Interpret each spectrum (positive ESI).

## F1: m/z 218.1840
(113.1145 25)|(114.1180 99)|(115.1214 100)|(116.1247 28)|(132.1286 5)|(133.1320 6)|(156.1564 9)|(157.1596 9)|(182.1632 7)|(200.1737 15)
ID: No annotation. RT = 407 s

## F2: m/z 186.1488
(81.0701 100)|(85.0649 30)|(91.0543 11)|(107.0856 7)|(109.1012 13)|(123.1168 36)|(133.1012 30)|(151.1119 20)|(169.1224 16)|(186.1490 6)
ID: The ion is C10H20NO2+. (p = 1.00). RT = 409 s.
Peak assignments: m/z 186.1490 C10H20NO2+ precursor; m/z 169.1224 C10H17O2+ loss of NH3; m/z 151.1119 C10H15O+ loss of H2O + NH3; m/z 133.1012 C10H13+ loss of 2 H2O + NH3; m/z 123.1168 C9H15+ loss of CH5NO2; m/z 109.1012 C8H13+ loss of C2H7NO2; m/z 107.0856 C8H11+ loss of C2H9NO2; m/z 91.0543 C7H7+ loss of C3H13NO2; m/z 85.0649 C5H9O+; m/z 81.0701 C6H9+

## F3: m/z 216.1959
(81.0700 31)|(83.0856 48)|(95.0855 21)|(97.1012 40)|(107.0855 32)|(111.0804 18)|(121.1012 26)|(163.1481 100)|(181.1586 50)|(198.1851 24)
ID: The ion is C12H26NO2+. (p = 1.00). RT = 410 s.
Peak assignments: m/z 198.1851 C12H24NO+ loss of H2O; m/z 181.1586 C12H21O+ loss of H2O + NH3; m/z 163.1481 C12H19+ loss of 2 H2O + NH3; m/z 121.1012 C9H13+ loss of C3H13NO2; m/z 111.0804 C7H11O+; m/z 107.0855 C8H11+; m/z 97.1012 C7H13+; m/z 95.0855 C7H11+; m/z 83.0856 C6H11+; m/z 81.0700 C6H9+

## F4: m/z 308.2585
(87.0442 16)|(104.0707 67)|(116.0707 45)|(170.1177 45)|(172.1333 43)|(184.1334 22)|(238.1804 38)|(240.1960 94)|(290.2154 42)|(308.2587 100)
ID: The ion is C19H34NO2+. (p = 1.00). RT = 410 s.
Peak assignments: m/z 308.2587 C19H34NO2+ precursor; m/z 240.1960 C14H26NO2+ loss of C5H8; m/z 238.1804 C14H24NO2+ loss of C5H10; m/z 184.1334 C10H18NO2+; m/z 172.1333 C9H18NO2+; m/z 170.1177 C9H16NO2+; m/z 116.0707 C5H10NO2+; m/z 104.0707 C4H10NO2+; m/z 87.0442 C4H7O2+

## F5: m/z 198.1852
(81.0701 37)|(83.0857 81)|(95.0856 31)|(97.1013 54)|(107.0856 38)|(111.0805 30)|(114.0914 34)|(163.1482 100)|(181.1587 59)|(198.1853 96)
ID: The ion is C12H24NO+. (p = 1.00). RT = 411 s.
Peak assignments: m/z 198.1853 C12H24NO+ precursor; m/z 181.1587 C12H21O+ loss of NH3; m/z 163.1482 C12H19+ loss of H2O + NH3; m/z 114.0914 C6H12NO+ loss of C6H12; m/z 111.0805 C7H11O+ loss of C5H13N; m/z 107.0856 C8H11+ loss of C4H13NO; m/z 97.1013 C7H13+; m/z 95.0856 C7H11+; m/z 83.0857 C6H11+; m/z 81.0701 C6H9+

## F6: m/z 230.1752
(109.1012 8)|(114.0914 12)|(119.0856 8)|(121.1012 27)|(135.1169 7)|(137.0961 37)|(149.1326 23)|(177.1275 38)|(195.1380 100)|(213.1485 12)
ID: The ion is C12H24NO3+. (p = 1.00). RT = 411 s.
Peak assignments: m/z 213.1485 C12H21O3+ loss of NH3; m/z 195.1380 C12H19O2+ loss of H2O + NH3; m/z 177.1275 C12H17O+ loss of 2 H2O + NH3; m/z 149.1326 C11H17+ loss of CH7NO3; m/z 137.0961 C9H13O+ loss of C3H11NO2; m/z 135.1169 C10H15+ loss of C2H9NO3; m/z 121.1012 C9H13+; m/z 119.0856 C9H11+; m/z 109.1012 C8H13+

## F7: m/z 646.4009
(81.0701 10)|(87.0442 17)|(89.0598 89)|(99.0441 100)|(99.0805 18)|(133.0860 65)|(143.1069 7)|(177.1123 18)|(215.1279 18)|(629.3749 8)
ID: C29H60NO14+; most likely C29H56O14 as [M+NH4]+. No structure assigned. Class: Carboxylic acids and derivatives. (p = 0.98). RT = 413 s.
Peak assignments: m/z 629.3749 C29H57O14+ loss of NH3; m/z 215.1279 C11H19O4+; m/z 177.1123 C8H17O4+; m/z 143.1069 C8H15O2+; m/z 133.0860 C6H13O3+; m/z 99.0805 C6H11O+; m/z 99.0441 C5H7O2+; m/z 89.0598 C4H9O2+; m/z 87.0442 C4H7O2+; m/z 81.0701 C6H9+
Possible structures for C29H56O14 [M+NH4]+ (probability): C#CCOCCOCCOCCOCCOCCOCCOCCOCCOCCOCCOCCOCCOCCO: 0.21; not listed: 0.79

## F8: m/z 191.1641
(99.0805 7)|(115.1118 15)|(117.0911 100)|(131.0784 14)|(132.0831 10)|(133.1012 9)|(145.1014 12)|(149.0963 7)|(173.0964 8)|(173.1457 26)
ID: C10H23O3+; most likely C10H22O3 as [M+H]+. No structure assigned. (p = 0.91). RT = 413 s.
Peak assignments: m/z 117.0911 C6H13O2+ loss of C4H10O; m/z 115.1118 C7H15O+ loss of C3H8O2; m/z 99.0805 C6H11O+ loss of C4H12O2

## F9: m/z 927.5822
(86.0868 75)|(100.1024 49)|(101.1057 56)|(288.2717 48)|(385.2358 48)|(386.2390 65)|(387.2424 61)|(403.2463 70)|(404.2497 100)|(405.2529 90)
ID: Unknown. RT = 414 s

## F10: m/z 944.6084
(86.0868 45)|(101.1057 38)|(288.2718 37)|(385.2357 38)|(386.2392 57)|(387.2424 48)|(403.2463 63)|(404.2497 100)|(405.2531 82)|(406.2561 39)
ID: Unknown. RT = 414 s

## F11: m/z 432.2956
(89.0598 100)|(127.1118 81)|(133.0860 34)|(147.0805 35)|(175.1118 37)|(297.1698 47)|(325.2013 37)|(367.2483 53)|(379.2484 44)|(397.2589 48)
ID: C22H42NO7+; most likely C22H38O7 as [M+NH4]+. No structure assigned. (p = 0.99). RT = 415 s.
Peak assignments: m/z 397.2589 C22H37O6+ loss of H2O + NH3; m/z 379.2484 C22H35O5+ loss of 2 H2O + NH3; m/z 367.2483 C21H35O5+ loss of CH7NO2; m/z 175.1118 C12H15O+; m/z 147.0805 C10H11O+; m/z 133.0860 C6H13O3+; m/z 127.1118 C8H15O+; m/z 89.0598 C4H9O2+

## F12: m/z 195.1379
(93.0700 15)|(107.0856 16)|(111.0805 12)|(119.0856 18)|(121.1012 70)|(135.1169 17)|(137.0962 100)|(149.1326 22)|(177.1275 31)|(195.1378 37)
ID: The ion is C12H19O2+. (p = 1.00). RT = 416 s.
Peak assignments: m/z 195.1378 C12H19O2+ precursor; m/z 177.1275 C12H17O+ loss of H2O; m/z 149.1326 C11H17+ loss of CH2O2; m/z 137.0962 C9H13O+ loss of C3H6O; m/z 135.1169 C10H15+ loss of C2H4O2; m/z 121.1012 C9H13+ loss of C3H6O2; m/z 119.0856 C9H11+ loss of C3H8O2; m/z 111.0805 C7H11O+ loss of C5H8O; m/z 107.0856 C8H11+ loss of C4H8O2; m/z 93.0700 C7H9+

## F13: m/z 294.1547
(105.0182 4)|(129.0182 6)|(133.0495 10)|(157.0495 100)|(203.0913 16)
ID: [M+NH4]+, C12H20O7, CCOC(=O)CC(O)(CC(=O)OCC)C(=O)OCC, Triethyl citrate [level 2]. (Organic acids and derivatives > Carboxylic acids and derivatives). RT = 417 s.
Peak assignments: m/z 203.0913 C9H15O5+ loss of C3H9NO2; m/z 157.0495 C7H9O4+; m/z 133.0495 C5H9O4+; m/z 129.0182 C5H5O4+; m/z 105.0182 C3H5O4+

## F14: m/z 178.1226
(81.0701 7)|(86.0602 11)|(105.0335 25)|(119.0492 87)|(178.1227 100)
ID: C11H16NO+; most likely C11H15NO as [M+H]+. No structure assigned. Class: Benzene and substituted derivatives. (p = 1.00). RT = 418 s.
Peak assignments: m/z 178.1227 C11H16NO+ precursor; m/z 119.0492 C8H7O+ loss of C3H9N; m/z 105.0335 C7H5O+ loss of C4H11N; m/z 86.0602 C4H8NO+ loss of C7H8; m/z 81.0701 C6H9+ loss of C5H7NO

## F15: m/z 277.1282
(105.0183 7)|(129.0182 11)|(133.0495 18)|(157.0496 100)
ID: Triethyl citrate, C12H20O7, [M+H]+, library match (level 2). SMILES CCOC(=O)CC(O)(CC(=O)OCC)C(=O)OCC. RT = 419 s.
Peak assignments: m/z 157.0496 C7H9O4+; m/z 133.0495 C5H9O4+; m/z 129.0182 C5H5O4+; m/z 105.0183 C3H5O4+

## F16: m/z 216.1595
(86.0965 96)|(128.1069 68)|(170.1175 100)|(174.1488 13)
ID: Ethyl 3-(N-butylacetamido)propionate, C11H21NO3, [M+H]+, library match (level 2). SMILES CCCCN(CCC(=O)OCC)C(C)=O. (Carboxylic acids and derivatives). RT = 420 s.
Peak assignments: m/z 174.1488 C9H20NO2+ loss of C2H2O; m/z 170.1175 C9H16NO2+ loss of C2H6O; m/z 128.1069 C7H14NO+ loss of C4H8O2; m/z 86.0965 C5H12N+

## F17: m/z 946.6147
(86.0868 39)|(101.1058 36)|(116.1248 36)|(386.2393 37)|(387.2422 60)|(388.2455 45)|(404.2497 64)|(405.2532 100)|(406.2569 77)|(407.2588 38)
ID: Not annotated. RT = 421 s

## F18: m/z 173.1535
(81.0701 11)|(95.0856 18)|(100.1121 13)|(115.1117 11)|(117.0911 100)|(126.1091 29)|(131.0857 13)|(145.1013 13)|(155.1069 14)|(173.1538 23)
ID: C10H21O2+; most likely C10H20O2 as [M+H]+. No structure assigned. (p = 0.91). RT = 422 s.
Peak assignments: m/z 173.1538 C10H21O2+ precursor; m/z 117.0911 C6H13O2+ loss of C4H8; m/z 115.1117 C7H15O+ loss of C3H6O; m/z 95.0856 C7H11+ loss of C3H10O2; m/z 81.0701 C6H9+ loss of C4H12O2

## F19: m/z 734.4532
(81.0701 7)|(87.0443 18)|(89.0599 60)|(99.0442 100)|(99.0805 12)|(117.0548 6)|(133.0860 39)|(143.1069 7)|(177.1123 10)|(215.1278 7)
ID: C33H68NO16+; most likely C33H64O16 as [M+NH4]+. No structure assigned. (p = 0.97). RT = 424 s.
Peak assignments: m/z 215.1278 C11H19O4+; m/z 177.1123 C8H17O4+; m/z 143.1069 C8H15O2+; m/z 133.0860 C6H13O3+; m/z 117.0548 C5H9O3+; m/z 99.0805 C6H11O+; m/z 99.0442 C5H7O2+; m/z 89.0599 C4H9O2+; m/z 87.0443 C4H7O2+; m/z 81.0701 C6H9+

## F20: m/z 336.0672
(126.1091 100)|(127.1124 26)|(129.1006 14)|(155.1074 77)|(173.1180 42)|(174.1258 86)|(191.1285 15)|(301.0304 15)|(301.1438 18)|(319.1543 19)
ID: No annotation. RT = 425 s

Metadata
Source given for the study: environmental samples
Mass spectrometer: Q Exactive
Study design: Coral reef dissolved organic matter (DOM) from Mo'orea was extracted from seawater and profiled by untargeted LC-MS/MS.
Material: seawater DOM (PPL extract)
Method: Q Exactive LC-MS/MS, PPL extract
Setting: coral reef, Mo'orea
Data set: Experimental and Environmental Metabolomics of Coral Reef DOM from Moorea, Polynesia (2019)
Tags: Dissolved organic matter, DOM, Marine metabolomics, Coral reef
